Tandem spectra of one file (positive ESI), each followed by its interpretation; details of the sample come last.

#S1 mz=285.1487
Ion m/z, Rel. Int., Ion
105.034, 100, C7H5O+
267.137, 18, C18H19O2+
80.948, 14, 
239.143, 8, C17H19O+
252.986, 8, 
285.149, 8, precursor
225.127, 7, C16H17O+
207.118, 6, C16H15+
107.086, 6, C8H11+
165.092, 6, C10H13O2+
91.054, 6, C7H7+
81.070, 5, C6H9+
121.101, 5, C9H13+
133.065, 5, C9H9O+
235.169, 5, 
95.049, 5, C6H7O+
121.065, 5, C8H9O+
95.086, 4, C7H11+
105.070, 4, C8H9+
133.101, 4, 
131.085, 4, 
253.124, 4, 
109.065, 3, 
149.097, 3, 
235.111, 3, 
197.131, 3, 
179.085, 3, 
197.097, 3, 
192.093, 3, 
135.117, 3, 
135.082, 3, 
253.180, 3, 
189.127, 3, 
151.112, 3, 
129.059, 3, 
109.101, 2, 
ID: Composition C18H21O3+; not identified further. Retention time: 9.9 min.

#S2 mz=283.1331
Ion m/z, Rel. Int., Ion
223.112, 100, C16H15O+
251.107, 61, C17H15O2+
194.073, 33, C14H10O+•
195.081, 5, C14H11O+
ID: Likely formula C18H18O3 ([M+H]+, ion C18H19O3+). Retention time: 10.2 min.

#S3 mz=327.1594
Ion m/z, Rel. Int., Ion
295.133, 100, C19H19O3+
75.044, 65, C3H7O2+
280.109, 62, C18H16O3+•
237.091, 61, C16H13O2+
248.084, 42, C17H12O2+•
327.159, 34, precursor
252.115, 32, C17H16O2+•
264.147, 19, 
282.157, 15, 
253.123, 11, C17H17O2+
175.075, 11, C11H11O2+
310.310, 10, 
236.119, 9, 
176.079, 7, 
187.226, 6, 
221.096, 6, C16H13O+
249.091, 6, C17H13O2+
151.076, 5, C9H11O2+
220.087, 5, 
291.196, 5, 
105.034, 4, C7H5O+
235.111, 3, 
186.222, 3, 
226.953, 3, 
222.105, 3, 
281.152, 3, 
109.065, 3, 
121.065, 2, 
223.039, 2, 
267.138, 2, 
265.086, 2, 
95.016, 2, 
133.065, 2, 
ID: Composition C20H23O4+; not identified further. Retention time: 10.3 min.

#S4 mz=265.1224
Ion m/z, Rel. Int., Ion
237.127, 100, C17H17O+
222.104, 50, C16H14O+•
265.123, 47, precursor
208.088, 24, C15H12O+•
237.091, 8, C16H13O2+
128.954, 5, 
247.170, 4, 
107.086, 3, 
131.086, 3, 
95.086, 3, 
91.055, 2, 
135.116, 2, 
119.050, 2, 
81.070, 2, 
145.101, 2, 
149.096, 2, 
ID: Composition C18H17O2+; not identified further. Retention time: 10.4 min.

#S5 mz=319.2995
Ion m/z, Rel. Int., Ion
319.300, 100, precursor
95.086, 80, C7H11+
81.070, 72, C6H9+
109.101, 53, C8H13+
123.117, 29, C9H15+
301.289, 20, C22H37+
121.101, 17, C9H13+
135.117, 15, C10H15+
83.086, 13, C6H11+
133.101, 13, C10H13+
137.133, 13, C10H17+
93.070, 11, C7H9+
97.101, 11, C7H13+
101.060, 10, 
107.085, 9, C8H11+
149.132, 9, C11H17+
161.132, 8, C12H17+
175.148, 7, C13H19+
79.054, 6, C6H7+
151.148, 6, C11H19+
119.086, 6, C9H11+
91.054, 6, C7H7+
147.116, 4, C11H15+
113.096, 4, C7H13O+
179.179, 4, C13H23+
189.164, 4, C14H21+
111.117, 4, C8H15+
165.164, 4, C12H21+
105.070, 3, 
293.129, 3, 
313.726, 3, 
ID: Composition C22H39O+; not identified further. Class: Fatty Acyls. Retention time: 11.9 min.

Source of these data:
Source given for the study: environmental samples
Acquired on: Q Exactive
Study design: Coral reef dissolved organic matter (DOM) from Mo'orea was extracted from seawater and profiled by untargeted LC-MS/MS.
Method: Q Exactive LC-MS/MS, PPL extract
Material: seawater DOM (PPL extract)
Setting: coral reef, Mo'orea
Title: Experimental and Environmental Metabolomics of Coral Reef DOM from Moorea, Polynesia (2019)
